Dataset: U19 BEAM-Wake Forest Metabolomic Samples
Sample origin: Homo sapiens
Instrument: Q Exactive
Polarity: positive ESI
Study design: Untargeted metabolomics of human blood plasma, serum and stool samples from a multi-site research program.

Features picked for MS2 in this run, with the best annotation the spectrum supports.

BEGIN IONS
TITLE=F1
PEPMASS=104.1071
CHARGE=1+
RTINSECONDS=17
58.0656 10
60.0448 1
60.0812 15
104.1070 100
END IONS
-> Ion formula C5H14NO+; adduct and structure open. Likely class: Organonitrogen compounds.
Peaks:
- 58.0656: C3H8N+ (loss of C2H6O)
- 60.0448: C2H6NO+ (loss of C3H8)
- 60.0812: C3H10N+ (loss of C2H4O)
- 104.1070: C5H14NO+ precursor

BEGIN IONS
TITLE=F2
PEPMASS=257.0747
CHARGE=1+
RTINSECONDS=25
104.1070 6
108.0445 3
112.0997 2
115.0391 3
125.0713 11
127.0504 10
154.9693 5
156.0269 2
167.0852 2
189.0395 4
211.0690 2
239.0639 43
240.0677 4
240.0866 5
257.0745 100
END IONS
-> Ion formula C8H14N2NaO6+; adduct and structure open. Likely class: Carboxylic acids and derivatives.
Peaks:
- 104.1070: C5H14NO+
- 108.0445: C6H6NO+
- 115.0391: C5H7O3+
- 125.0713: C6H9N2O+
- 127.0504: C5H7N2O2+
- 154.9693: C2N2NaO5+
- 156.0269: C4H7NNaO4+
- 189.0395: C7H9O6+ (loss of CH5N2Na)
- 211.0690: C7H12N2NaO4+ (loss of CH2O2)
- 239.0639: C8H12N2NaO5+ (loss of H2O)
- 257.0745: C8H14N2NaO6+ precursor

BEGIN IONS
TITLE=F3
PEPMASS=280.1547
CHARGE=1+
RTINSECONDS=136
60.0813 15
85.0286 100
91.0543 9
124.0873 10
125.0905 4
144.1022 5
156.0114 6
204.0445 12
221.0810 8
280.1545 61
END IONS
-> Ion formula C15H22NO4+; adduct and structure open. Likely class: Fatty Acyls.
Peaks:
- 60.0813: C3H10N+
- 85.0286: C4H5O2+
- 91.0543: C7H7+
- 144.1022: C7H14NO2+
- 221.0810: C12H13O4+ (loss of C3H9N)
- 280.1545: C15H22NO4+ precursor

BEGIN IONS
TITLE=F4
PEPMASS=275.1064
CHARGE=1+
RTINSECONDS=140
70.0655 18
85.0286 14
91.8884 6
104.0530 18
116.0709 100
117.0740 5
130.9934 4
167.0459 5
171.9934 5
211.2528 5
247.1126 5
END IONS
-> Ion C11H19N2O4S+, likely [M+H]+ of C11H18N2O4S; structure open. Likely class: Carboxylic acids and derivatives.
Chance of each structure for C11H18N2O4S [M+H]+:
- 23% CSCCC(NC=O)C(=O)N1CCCC1C(=O)O (in silico)
- 77% other
Peaks:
- 70.0655: C4H8N+
- 85.0286: C4H5O2+
- 104.0530: C4H10NS+
- 116.0709: C5H10NO2+
- 167.0459: C7H7N2O3+

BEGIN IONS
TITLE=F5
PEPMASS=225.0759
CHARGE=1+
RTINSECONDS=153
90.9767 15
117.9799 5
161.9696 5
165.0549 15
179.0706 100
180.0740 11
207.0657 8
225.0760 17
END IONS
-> Ion C11H13O5+, likely [M+H]+ of C11H12O5; structure open.
Peaks:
- 165.0549: C9H9O3+ (loss of C2H4O2)
- 179.0706: C10H11O3+ (loss of CH2O2)
- 207.0657: C11H11O4+ (loss of H2O)
- 225.0760: C11H13O5+ precursor
